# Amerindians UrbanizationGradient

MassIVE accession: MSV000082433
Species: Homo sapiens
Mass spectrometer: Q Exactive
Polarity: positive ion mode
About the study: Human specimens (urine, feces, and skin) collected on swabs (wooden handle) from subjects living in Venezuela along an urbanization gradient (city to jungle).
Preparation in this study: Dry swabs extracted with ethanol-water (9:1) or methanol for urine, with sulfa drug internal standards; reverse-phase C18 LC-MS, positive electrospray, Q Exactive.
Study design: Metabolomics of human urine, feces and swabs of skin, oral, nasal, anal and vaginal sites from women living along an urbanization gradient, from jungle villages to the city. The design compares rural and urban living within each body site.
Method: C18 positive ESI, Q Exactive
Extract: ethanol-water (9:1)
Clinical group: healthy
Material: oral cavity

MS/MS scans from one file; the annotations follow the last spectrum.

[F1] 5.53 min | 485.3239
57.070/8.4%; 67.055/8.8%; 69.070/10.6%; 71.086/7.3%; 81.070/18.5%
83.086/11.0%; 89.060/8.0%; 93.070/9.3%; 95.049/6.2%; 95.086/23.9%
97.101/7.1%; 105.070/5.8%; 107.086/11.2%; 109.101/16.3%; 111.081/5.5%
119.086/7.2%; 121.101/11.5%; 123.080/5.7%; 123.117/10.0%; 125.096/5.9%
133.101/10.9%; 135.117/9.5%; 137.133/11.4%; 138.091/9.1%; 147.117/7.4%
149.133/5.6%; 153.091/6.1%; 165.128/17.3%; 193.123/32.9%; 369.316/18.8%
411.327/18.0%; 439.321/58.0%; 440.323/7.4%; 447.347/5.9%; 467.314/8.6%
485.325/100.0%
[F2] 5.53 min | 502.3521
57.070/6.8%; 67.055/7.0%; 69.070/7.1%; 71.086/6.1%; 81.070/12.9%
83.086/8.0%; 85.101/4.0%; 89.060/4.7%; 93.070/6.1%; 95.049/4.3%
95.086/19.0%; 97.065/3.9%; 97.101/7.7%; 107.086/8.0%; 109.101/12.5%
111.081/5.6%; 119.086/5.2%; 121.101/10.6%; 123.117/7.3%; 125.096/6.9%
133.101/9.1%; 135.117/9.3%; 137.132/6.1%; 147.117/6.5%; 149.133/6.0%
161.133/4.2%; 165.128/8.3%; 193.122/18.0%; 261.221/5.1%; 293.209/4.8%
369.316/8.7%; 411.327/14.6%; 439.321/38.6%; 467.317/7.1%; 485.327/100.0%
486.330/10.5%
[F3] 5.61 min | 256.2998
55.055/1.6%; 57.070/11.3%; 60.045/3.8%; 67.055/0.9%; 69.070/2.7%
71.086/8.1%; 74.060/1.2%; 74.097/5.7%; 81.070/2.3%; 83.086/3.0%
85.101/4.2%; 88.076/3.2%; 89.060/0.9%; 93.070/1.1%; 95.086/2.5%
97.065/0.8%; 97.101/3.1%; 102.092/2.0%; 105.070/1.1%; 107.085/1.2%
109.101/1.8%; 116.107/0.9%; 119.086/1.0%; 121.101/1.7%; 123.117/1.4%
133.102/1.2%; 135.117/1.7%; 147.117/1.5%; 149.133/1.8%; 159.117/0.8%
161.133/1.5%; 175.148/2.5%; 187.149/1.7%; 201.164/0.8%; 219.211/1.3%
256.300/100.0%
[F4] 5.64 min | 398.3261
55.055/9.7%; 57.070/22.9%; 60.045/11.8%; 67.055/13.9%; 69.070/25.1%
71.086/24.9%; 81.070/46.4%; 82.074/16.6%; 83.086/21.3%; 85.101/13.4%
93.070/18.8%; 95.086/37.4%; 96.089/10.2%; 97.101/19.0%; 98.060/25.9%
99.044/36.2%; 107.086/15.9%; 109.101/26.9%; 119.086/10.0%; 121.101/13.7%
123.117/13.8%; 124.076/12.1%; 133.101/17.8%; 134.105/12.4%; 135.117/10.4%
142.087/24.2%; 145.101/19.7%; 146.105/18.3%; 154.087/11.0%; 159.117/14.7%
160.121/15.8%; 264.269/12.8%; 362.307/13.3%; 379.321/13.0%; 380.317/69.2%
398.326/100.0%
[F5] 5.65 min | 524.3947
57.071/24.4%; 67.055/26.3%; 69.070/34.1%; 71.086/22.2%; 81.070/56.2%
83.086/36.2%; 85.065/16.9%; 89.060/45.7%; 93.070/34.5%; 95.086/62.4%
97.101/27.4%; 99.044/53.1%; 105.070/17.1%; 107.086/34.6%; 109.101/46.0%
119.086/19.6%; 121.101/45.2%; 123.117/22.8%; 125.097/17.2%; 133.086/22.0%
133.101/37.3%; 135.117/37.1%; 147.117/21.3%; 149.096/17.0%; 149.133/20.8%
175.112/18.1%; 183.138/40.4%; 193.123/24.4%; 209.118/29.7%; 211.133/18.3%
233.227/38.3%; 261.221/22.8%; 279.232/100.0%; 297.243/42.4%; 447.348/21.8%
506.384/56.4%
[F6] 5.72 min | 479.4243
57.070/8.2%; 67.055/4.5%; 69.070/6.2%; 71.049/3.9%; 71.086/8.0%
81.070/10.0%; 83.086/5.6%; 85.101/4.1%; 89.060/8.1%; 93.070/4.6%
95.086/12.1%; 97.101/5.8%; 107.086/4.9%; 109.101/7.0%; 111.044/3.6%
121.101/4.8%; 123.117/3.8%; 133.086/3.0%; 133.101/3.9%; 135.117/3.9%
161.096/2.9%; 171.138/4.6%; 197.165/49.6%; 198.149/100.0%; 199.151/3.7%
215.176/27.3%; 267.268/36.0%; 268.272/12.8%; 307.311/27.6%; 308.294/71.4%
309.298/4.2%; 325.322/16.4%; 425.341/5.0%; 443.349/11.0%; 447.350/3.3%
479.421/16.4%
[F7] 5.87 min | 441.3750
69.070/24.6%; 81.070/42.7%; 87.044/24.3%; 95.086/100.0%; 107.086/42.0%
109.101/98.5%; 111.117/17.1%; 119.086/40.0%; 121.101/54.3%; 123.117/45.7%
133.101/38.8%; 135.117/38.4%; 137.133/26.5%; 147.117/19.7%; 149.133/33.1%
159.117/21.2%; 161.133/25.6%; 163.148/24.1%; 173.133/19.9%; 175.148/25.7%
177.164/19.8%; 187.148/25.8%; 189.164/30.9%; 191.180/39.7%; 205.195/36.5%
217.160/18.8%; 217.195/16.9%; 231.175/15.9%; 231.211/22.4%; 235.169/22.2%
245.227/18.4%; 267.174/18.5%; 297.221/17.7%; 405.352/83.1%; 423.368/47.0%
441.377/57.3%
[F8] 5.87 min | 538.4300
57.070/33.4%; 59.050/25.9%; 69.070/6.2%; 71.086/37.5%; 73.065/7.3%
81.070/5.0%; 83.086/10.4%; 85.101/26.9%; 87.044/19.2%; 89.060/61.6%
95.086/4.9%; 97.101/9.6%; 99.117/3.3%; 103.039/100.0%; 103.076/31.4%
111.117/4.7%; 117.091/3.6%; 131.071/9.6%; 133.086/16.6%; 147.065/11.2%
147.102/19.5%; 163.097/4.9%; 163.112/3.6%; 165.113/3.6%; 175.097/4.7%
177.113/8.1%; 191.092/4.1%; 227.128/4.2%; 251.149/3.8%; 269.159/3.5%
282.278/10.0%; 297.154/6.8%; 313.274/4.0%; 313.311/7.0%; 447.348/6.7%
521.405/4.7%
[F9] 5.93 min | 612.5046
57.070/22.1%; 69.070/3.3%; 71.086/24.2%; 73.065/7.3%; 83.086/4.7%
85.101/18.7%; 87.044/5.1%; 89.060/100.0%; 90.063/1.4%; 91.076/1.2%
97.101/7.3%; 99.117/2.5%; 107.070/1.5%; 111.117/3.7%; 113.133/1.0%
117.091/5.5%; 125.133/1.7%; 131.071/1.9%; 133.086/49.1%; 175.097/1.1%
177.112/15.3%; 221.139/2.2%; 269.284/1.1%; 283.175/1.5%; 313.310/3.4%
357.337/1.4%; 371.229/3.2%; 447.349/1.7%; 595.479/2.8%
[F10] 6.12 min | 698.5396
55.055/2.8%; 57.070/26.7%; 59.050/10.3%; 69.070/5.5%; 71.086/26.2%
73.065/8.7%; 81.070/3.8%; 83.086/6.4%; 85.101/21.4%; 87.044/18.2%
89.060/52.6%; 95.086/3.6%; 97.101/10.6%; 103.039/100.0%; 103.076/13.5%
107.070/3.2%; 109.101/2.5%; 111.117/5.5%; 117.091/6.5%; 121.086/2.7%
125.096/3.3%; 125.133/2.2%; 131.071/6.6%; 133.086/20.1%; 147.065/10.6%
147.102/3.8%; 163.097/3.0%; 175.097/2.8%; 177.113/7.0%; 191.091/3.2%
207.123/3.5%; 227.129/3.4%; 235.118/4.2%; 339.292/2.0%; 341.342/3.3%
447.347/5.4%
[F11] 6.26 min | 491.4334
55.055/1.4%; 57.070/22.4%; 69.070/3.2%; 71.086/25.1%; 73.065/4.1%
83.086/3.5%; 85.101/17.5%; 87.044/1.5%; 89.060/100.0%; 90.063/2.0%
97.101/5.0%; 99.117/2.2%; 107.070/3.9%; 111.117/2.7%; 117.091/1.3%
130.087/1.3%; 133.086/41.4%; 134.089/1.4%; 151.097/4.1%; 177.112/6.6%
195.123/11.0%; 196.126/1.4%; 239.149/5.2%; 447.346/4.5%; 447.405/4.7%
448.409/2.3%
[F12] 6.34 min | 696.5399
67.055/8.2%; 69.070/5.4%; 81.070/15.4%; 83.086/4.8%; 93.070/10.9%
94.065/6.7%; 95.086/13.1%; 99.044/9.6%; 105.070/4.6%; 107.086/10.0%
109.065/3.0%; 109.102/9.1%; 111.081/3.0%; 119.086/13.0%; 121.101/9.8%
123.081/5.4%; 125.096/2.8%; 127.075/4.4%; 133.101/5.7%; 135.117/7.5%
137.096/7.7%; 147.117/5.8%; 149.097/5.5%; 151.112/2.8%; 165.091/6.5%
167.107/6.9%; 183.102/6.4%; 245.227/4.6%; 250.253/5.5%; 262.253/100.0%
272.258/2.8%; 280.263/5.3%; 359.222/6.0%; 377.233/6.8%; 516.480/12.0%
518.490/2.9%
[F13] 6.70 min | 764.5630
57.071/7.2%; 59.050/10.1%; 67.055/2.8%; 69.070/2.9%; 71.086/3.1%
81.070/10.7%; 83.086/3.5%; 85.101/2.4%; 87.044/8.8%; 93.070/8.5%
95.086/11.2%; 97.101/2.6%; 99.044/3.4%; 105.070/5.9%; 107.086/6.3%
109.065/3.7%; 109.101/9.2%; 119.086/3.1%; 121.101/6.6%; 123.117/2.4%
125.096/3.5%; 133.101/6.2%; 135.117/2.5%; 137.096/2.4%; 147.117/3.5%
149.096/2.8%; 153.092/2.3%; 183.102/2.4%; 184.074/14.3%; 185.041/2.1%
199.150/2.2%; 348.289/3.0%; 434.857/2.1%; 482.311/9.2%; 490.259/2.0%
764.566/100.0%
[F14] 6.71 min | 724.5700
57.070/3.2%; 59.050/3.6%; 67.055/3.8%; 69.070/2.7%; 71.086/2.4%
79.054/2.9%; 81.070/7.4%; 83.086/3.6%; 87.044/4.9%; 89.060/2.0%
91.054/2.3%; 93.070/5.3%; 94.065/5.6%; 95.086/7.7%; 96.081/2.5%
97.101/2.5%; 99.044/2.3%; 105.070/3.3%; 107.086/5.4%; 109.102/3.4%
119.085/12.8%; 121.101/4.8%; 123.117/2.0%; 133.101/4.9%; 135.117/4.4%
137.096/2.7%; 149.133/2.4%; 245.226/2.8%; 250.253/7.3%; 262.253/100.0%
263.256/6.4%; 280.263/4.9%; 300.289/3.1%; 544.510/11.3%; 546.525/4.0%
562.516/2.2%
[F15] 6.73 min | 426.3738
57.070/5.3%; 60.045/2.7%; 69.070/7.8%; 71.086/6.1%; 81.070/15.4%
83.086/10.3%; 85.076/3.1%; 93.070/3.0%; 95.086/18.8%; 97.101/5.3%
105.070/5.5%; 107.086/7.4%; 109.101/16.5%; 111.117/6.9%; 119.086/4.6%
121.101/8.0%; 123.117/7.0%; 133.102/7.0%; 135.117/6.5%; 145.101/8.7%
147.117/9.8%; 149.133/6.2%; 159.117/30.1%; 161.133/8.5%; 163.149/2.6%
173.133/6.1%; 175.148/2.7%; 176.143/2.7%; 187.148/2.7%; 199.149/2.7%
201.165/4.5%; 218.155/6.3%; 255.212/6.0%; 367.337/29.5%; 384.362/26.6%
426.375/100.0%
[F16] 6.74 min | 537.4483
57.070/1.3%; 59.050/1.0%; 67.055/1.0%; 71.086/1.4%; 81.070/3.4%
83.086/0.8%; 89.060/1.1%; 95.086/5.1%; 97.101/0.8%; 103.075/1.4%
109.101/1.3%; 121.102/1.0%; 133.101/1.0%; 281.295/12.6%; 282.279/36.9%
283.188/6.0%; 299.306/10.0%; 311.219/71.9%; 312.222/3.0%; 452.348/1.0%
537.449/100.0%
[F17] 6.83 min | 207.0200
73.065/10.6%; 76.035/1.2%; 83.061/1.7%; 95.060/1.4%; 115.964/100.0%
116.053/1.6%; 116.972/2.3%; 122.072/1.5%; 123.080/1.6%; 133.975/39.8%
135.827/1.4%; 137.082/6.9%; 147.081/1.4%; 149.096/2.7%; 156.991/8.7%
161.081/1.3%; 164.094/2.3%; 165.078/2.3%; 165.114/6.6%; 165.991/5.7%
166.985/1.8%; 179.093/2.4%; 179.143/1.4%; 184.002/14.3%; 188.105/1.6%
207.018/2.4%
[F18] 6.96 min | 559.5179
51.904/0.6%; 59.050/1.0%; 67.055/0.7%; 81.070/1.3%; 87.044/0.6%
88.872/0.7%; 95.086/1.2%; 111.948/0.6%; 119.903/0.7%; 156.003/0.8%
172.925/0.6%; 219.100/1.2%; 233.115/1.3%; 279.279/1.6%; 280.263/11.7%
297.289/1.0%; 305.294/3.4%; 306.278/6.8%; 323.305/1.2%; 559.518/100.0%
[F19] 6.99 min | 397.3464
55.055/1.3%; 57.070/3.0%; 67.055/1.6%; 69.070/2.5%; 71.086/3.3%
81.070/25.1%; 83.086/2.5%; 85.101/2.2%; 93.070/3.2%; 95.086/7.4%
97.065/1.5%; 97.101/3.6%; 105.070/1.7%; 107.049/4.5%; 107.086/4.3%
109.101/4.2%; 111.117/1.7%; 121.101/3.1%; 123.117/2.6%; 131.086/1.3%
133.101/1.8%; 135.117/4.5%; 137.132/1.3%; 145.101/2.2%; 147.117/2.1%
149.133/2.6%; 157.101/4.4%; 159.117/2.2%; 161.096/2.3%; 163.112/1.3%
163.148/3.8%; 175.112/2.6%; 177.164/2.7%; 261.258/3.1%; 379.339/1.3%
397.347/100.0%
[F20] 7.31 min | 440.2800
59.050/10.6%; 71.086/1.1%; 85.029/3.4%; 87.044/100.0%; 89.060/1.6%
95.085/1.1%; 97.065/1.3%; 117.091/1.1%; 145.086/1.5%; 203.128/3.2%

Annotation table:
F1 (485.3239): Ion formula C30H45O5+; adduct and structure open.
F2 (502.3521): Ion formula C30H48NO5+; adduct and structure open. This ion alone may not settle the call.
F3 (256.2998): Ion formula C17H38N+; adduct and structure open.
F4 (398.3261): Tentative composition C23H44NO4+.
F5 (524.3947): Tentative composition C30H54NO6+. This ion alone may not settle the call.
F6 (479.4243): Likely formula C29H54N2O3 ([M+H]+, ion C29H55N2O3+).
F7 (441.3750): Formula C30H48O2, ion [M+H]+. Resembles 22-Hydoxy-2-hopen-1-one (C1(C)(C)C=CC(=O)C2(C)C1CCC1(C)C2CCC2C3(C)CCC(C(C)(C)O)C3CCC21C) but not peak for peak; possibly an isomer.
F8 (538.4300): Likely formula C28H56O8 ([M+NH4]+, ion C28H60NO8+).
F9 (612.5046): Likely formula C32H66O9 ([M+NH4]+, ion C32H70NO9+).
Candidates for C32H66O9 [M+NH4]+, with the chance of each: CCCCCCCCCCCCOCCOCCOCCOCCOCCOCCOCCOCCOCCCC, p=0.60; CCCCCCCCCCCCCCCCOCCOCCOCCOCCOCCOCCOCCOCCO, p=0.04; other, p=0.36
F10 (698.5396): Likely formula C36H72O11 ([M+NH4]+, ion C36H76NO11+).
Candidates for C36H72O11 [M+NH4]+, with the chance of each: CCCCCCCCCCCCCCCCCCOCCOCCOCCOCCOCCOCCOCCOCCOCC(=O)O, p=0.49; other, p=0.51
F11 (491.4334): Likely formula C28H58O6 ([M+H]+, ion C28H59O6+).
Candidates for C28H58O6 [M+H]+, with the chance of each: 2-[2-[2-[2-(2-octadecoxyethoxy)ethoxy]ethoxy]ethoxy]ethanol, CCCCCCCCCCCCCCCCCCOCCOCCOCCOCCOCCO, p=0.30; CCCCCCC(C)CCCCCCCCCCOCCOCCOCCOCCOCCO (in silico), p=0.03; other, p=0.67
F12 (696.5399): Likely formula C40H73NO8 ([M+H]+, ion C40H74NO8+).
F13 (764.5630): ether phosphatidylcholine; PC O-36:6; C44H78NO7P; [M+H]+.
F14 (724.5700): C42H77NO8, [M+H]+: HexCer 18:2;O2/18:1 or an isomer (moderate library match).
F15 (426.3738): Tentative composition C29H48NO+. Likely class: Steroids and steroid derivatives.
Candidates, with the chance of each: CC(=O)NC1CCC2(C)C(=CC=C3C2CCC2(C)C3CCC2C(C)CCCC(C)C)C1 as [M+H]+, p=0.07; CC(=O)NC1CC2C3CCC(C(C)CCCC(C)C)C3(C)CCC2C2(C)CCC(O)CC12O as [M+H-2H2O]+, p=0.04; other, p=0.89
F16 (537.4483): Unknown.
F17 (207.0200): Unassigned.
F18 (559.5179): Ion formula C34H68N2NaO2+; adduct and structure open. This ion alone may not settle the call.
F19 (397.3464): Likely formula C28H44O ([M+H]+, ion C28H45O+). Likely class: Steroids and steroid derivatives.
Candidates for C28H44O [M+H]+, with the chance of each: campesta-3,5-dien-7-one, CC(C)C(C)CCC(C)C1CCC2C3C(=O)C=C4C=CCCC4(C)C3CCC12C, p=0.10; other, p=0.90
F20 (440.2800): C27H38NO4+ fits the precursor and fragments; [M+H]+ of C27H37NO4. Structure not assigned.
